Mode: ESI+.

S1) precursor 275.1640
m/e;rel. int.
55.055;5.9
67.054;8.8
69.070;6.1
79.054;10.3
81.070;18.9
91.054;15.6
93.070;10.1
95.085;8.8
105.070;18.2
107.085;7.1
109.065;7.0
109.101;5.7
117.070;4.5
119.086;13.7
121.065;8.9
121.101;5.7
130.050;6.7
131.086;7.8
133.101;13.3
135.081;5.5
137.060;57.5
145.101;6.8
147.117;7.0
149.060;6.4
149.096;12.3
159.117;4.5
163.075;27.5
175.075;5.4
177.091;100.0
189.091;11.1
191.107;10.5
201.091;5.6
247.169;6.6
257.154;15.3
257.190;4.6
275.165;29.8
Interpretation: The ion is C17H23O3+. Retention time: 153 s.
Ranked candidates for C17H22O3 [M+H]+: 0.11 CC(C=O)=CCCC1(C)CCc2cc(O)cc(C)c2O1 (in silico); 0.89 none of these
Peak assignments: 275.165: C17H23O3+ precursor; 257.154: C17H21O2+; 247.169: C16H23O2+; 201.091: C13H13O2+; 191.107: C12H15O2+; 189.091: C12H13O2+; 177.091: C11H13O2+; 175.075: C11H11O2+; 163.075: C10H11O2+; 159.117: C12H15+; 149.096: C10H13O+; 149.060: C9H9O2+; 147.117: C11H15+; 145.101: C11H13+; 137.060: C8H9O2+; 135.081: C9H11O+; 133.101: C10H13+; 131.086: C10H11+; 121.101: C9H13+; 121.065: C8H9O+; 119.086: C9H11+; 117.070: C9H9+; 109.101: C8H13+; 109.065: C7H9O+; 107.085: C8H11+; 105.070: C8H9+; 95.085: C7H11+; 93.070: C7H9+; 91.054: C7H7+; 81.070: C6H9+; 79.054: C6H7+; 69.070: C5H9+; 67.054: C5H7+; 55.055: C4H7+

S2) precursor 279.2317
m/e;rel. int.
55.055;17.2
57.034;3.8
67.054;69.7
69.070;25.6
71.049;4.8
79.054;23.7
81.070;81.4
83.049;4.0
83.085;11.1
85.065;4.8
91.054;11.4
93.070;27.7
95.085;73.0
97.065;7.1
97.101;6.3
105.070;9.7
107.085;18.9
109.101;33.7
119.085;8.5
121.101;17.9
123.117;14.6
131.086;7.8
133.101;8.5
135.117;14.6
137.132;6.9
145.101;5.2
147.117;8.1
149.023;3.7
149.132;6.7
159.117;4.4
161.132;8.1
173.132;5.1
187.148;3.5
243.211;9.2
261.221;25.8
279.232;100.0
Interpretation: The ion is C18H31O2+. Class: Fatty Acyls. Retention time: 156 s.
Peak assignments: 279.232: C18H31O2+ precursor; 261.221: C18H29O+; 243.211: C18H27+; 161.132: C12H17+; 149.132: C11H17+; 147.117: C11H15+; 145.101: C11H13+; 137.132: C10H17+; 135.117: C10H15+; 133.101: C10H13+; 131.086: C10H11+; 123.117: C9H15+; 121.101: C9H13+; 119.085: C9H11+; 109.101: C8H13+; 107.085: C8H11+; 105.070: C8H9+; 97.101: C7H13+; 97.065: C6H9O+; 95.085: C7H11+; 93.070: C7H9+; 91.054: C7H7+; 85.065: C5H9O+; 83.085: C6H11+; 83.049: C5H7O+; 81.070: C6H9+; 79.054: C6H7+; 71.049: C4H7O+; 69.070: C5H9+; 67.054: C5H7+; 57.034: C3H5O+; 55.055: C4H7+

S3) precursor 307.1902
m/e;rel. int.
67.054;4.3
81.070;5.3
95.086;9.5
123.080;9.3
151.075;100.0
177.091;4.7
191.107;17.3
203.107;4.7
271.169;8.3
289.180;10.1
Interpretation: The ion is C18H27O4+. Retention time: 155 s.
Peak assignments: 289.180: C18H25O3+; 271.169: C18H23O2+; 203.107: C13H15O2+; 191.107: C12H15O2+; 177.091: C11H13O2+; 151.075: C9H11O2+; 123.080: C8H11O+; 95.086: C7H11+; 81.070: C6H9+; 67.054: C5H7+

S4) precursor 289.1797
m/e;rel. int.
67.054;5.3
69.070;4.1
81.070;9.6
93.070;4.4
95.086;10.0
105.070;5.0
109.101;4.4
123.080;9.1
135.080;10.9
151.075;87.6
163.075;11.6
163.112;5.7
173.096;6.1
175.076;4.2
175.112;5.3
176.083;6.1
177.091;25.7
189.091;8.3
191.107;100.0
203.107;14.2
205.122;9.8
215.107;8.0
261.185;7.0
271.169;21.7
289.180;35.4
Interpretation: The ion is C18H25O3+. Retention time: 154 s.
Peak assignments: 289.180: C18H25O3+ precursor; 271.169: C18H23O2+; 261.185: C17H25O2+; 215.107: C14H15O2+; 205.122: C13H17O2+; 203.107: C13H15O2+; 191.107: C12H15O2+; 189.091: C12H13O2+; 177.091: C11H13O2+; 175.112: C12H15O+; 175.076: C11H11O2+; 173.096: C12H13O+; 163.112: C11H15O+; 163.075: C10H11O2+; 151.075: C9H11O2+; 135.080: C9H11O+; 123.080: C8H11O+; 109.101: C8H13+; 105.070: C8H9+; 95.086: C7H11+; 93.070: C7H9+; 81.070: C6H9+; 69.070: C5H9+; 67.054: C5H7+

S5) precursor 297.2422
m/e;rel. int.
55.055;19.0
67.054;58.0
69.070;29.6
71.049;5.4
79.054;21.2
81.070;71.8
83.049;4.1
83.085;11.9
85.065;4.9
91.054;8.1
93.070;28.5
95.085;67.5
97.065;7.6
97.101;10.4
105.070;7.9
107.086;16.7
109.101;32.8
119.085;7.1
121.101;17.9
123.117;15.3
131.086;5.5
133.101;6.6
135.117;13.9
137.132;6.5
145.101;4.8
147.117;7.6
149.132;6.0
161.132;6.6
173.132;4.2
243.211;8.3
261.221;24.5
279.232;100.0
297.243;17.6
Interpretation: The ion is C18H33O3+. Retention time: 156 s.
Peak assignments: 297.243: C18H33O3+ precursor; 279.232: C18H31O2+; 261.221: C18H29O+; 243.211: C18H27+; 161.132: C12H17+; 149.132: C11H17+; 147.117: C11H15+; 145.101: C11H13+; 137.132: C10H17+; 135.117: C10H15+; 133.101: C10H13+; 131.086: C10H11+; 123.117: C9H15+; 121.101: C9H13+; 119.085: C9H11+; 109.101: C8H13+; 107.086: C8H11+; 105.070: C8H9+; 97.101: C7H13+; 97.065: C6H9O+; 95.085: C7H11+; 93.070: C7H9+; 91.054: C7H7+; 85.065: C5H9O+; 83.085: C6H11+; 83.049: C5H7O+; 81.070: C6H9+; 79.054: C6H7+; 71.049: C4H7O+; 69.070: C5H9+; 67.054: C5H7+; 55.055: C4H7+

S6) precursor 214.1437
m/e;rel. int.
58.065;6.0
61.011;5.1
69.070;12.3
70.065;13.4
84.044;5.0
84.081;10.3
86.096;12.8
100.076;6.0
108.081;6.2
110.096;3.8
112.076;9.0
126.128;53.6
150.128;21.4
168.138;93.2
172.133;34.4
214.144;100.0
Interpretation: Ion C11H20NO3+, likely [M+H]+ of C11H19NO3; structure open. Class: Carboxylic acids and derivatives. Retention time: 155 s.
Ranked candidates for C11H19NO3 [M+H]+: 0.30 4-methyl-2-[[(Z)-4-oxopent-2-en-2-yl]amino]pentanoic acid, CC(=O)C=C(C)NC(CC(C)C)C(=O)O; 0.03 CCC(C)C(NC(C)=CC(C)=O)C(=O)O (in silico); 0.67 none of these
Peak assignments: 214.144: C11H20NO3+ precursor; 172.133: C9H18NO2+; 168.138: C10H18NO+; 150.128: C10H16N+; 126.128: C8H16N+; 112.076: C6H10NO+; 110.096: C7H12N+; 108.081: C7H10N+; 100.076: C5H10NO+; 86.096: C5H12N+; 84.081: C5H10N+; 84.044: C4H6NO+; 70.065: C4H8N+; 69.070: C5H9+; 58.065: C3H8N+

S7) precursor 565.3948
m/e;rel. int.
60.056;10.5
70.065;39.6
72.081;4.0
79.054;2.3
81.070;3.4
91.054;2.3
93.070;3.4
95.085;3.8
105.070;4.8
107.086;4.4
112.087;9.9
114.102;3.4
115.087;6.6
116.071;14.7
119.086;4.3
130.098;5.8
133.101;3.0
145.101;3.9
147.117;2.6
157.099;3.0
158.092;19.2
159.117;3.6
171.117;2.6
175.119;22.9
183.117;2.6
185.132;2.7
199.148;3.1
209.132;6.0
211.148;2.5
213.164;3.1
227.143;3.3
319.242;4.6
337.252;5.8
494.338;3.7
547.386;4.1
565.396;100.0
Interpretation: Arg-CA, C30H52N4O6, [M+H]+, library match (level 2). SMILES CC(CCC(=O)NC(CCCN=C(N)N)C(=O)O)C1CCC2C3C(O)CC4CC(O)CCC4(C)C3CC(O)C12C. Retention time: 152 s.
Peak assignments: 565.396: C30H53N4O6+ precursor; 547.386: C30H51N4O5+; 494.338: C30H44N3O3+; 227.143: C16H19O+; 213.164: C16H21+; 211.148: C16H19+; 209.132: C16H17+; 199.148: C15H19+; 185.132: C14H17+; 183.117: C14H15+; 175.119: C6H15N4O2+ from *NC(CCCN=C(N)N)C(=O)O; 171.117: C13H15+; 159.117: C12H15+; 158.092: C6H12N3O2+ from *C(CCCN=C(N)N)C(=O)O; 147.117: C11H15+; 145.101: C11H13+; 133.101: C10H13+; 130.098: C5H12N3O+; 119.086: C9H11+; 116.071: C5H10NO2+; 115.087: C5H11N2O+; 114.102: C5H12N3+; 112.087: C5H10N3+; 107.086: C8H11+; 105.070: C8H9+; 95.085: C7H11+; 93.070: C7H9+; 81.070: C6H9+; 72.081: C4H10N+; 70.065: C4H8N+

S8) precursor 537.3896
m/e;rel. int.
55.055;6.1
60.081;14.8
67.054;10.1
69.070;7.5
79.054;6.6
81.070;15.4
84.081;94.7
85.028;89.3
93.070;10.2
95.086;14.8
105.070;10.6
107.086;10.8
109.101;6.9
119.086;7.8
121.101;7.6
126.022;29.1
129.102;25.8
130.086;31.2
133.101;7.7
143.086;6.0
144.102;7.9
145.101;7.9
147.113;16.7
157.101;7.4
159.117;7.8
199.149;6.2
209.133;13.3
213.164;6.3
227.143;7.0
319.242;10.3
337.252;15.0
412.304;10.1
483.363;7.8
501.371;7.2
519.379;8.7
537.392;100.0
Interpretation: Formula C30H52N2O6, ion [M+H]+. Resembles Lys-CA (CC(CCC(=O)NC(CCCCN)C(=O)O)C1CCC2C3C(O)CC4CC(O)CCC4(C)C3CC(O)C12C) but not peak for peak; possibly an isomer. Retention time: 152 s.
Peak assignments: 537.392: C30H53N2O6+ precursor; 519.379: C30H51N2O5+; 227.143: C16H19O+; 213.164: C16H21+; 209.133: C16H17+; 199.149: C15H19+; 159.117: C12H15+; 157.101: C12H13+; 147.113: C6H15N2O2+; 145.101: C11H13+; 133.101: C10H13+; 130.086: C6H12NO2+; 129.102: C6H13N2O+; 121.101: C9H13+; 119.086: C9H11+; 109.101: C8H13+; 107.086: C8H11+; 105.070: C8H9+; 95.086: C7H11+; 93.070: C7H9+; 84.081: C5H10N+; 81.070: C6H9+; 67.054: C5H7+

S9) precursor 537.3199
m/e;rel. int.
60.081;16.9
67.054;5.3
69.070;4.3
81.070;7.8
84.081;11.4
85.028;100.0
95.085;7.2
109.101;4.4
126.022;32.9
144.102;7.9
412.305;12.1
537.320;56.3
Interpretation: Ion C25H49N2O8S+, likely [M+H]+ of C25H48N2O8S; structure open. Class: Fatty Acyls. Retention time: 153 s.
Ranked candidates for C25H48N2O8S [M+H]+: 0.21 C[N+](C)(C)CC(CC(=O)[O-])OC(=O)CCCCCCCCCCCCCCC(=O)NCCS(=O)(=O)O (in silico); 0.79 none of these
Peak assignments: 537.320: C25H49N2O8S+ precursor; 412.305: C23H42NO5+; 144.102: C7H14NO2+; 126.022: C2H8NO3S+; 109.101: C8H13+; 95.085: C7H11+; 85.028: C4H5O2+; 84.081: C5H10N+; 81.070: C6H9+; 69.070: C5H9+; 67.054: C5H7+; 60.081: C3H10N+

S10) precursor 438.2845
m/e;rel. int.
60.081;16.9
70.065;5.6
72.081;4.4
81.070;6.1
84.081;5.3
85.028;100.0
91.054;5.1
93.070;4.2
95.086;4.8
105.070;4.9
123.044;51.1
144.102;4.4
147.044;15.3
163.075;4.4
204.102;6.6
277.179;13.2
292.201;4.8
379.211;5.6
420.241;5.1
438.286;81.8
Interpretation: Level 3: CAR 17:4;O2 | C24H39NO6 | [M+H]+. Retention time: 154 s.
Peak assignments: 438.286: C24H40NO6+ precursor; 379.211: C21H31O6+; 277.179: C17H25O3+; 204.102: C12H14NO2+; 163.075: C10H11O2+; 147.044: C9H7O2+; 144.102: C7H14NO2+; 123.044: C7H7O2+; 105.070: C8H9+; 95.086: C7H11+; 93.070: C7H9+; 91.054: C7H7+; 85.028: C4H5O2+; 84.081: C5H10N+; 81.070: C6H9+; 72.081: C4H10N+; 70.065: C4H8N+; 60.081: C3H10N+

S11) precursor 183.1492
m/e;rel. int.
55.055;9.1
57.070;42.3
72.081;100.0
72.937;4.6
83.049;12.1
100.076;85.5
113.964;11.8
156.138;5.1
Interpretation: The ion is C10H19N2O+. Retention time: 152 s.
Peak assignments: 156.138: C9H18NO+; 100.076: C5H10NO+; 83.049: C5H7O+; 72.081: C4H10N+; 57.070: C4H9+; 55.055: C4H7+

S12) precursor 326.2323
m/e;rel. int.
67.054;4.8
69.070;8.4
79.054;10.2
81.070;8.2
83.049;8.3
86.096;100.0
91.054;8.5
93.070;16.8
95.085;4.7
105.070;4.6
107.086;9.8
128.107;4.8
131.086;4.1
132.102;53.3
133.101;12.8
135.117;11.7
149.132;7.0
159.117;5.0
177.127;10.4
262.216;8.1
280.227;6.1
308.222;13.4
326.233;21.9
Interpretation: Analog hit: JA-L-Ile | CCC=CCC1C(=O)CCC1CC(=O)NC(C(=O)O)C(C)CC | [M+H]+ | delta +2.0157 | +H2. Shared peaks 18, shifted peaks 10. So [M+H]+ of C18H31NO4. Treat the relationship as a lead only. Retention time: 154 s.
Peak assignments: 326.233: C18H32NO4+ precursor; 308.222: C18H30NO3+; 280.227: C17H30NO2+; 262.216: C17H28NO+; 177.127: C12H17O+; 149.132: C11H17+; 135.117: C10H15+; 133.101: C10H13+; 132.102: C6H14NO2+; 131.086: C10H11+; 128.107: C7H14NO+; 107.086: C8H11+; 105.070: C8H9+; 95.085: C7H11+; 93.070: C7H9+; 91.054: C7H7+; 86.096: C5H12N+; 83.049: C5H7O+; 81.070: C6H9+; 79.054: C6H7+; 69.070: C5H9+; 67.054: C5H7+

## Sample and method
Organism or sample type: Mus musculus
Mass spectrometer: Q Exactive
Study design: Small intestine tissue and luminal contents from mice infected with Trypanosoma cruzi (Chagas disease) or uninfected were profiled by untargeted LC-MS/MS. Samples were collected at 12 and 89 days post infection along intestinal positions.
Time: 12 days post infection
Material: small intestine contents
Method: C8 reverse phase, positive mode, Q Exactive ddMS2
Treatment: uninfected control
Study: Mice GIMap Small-Intestine Positive
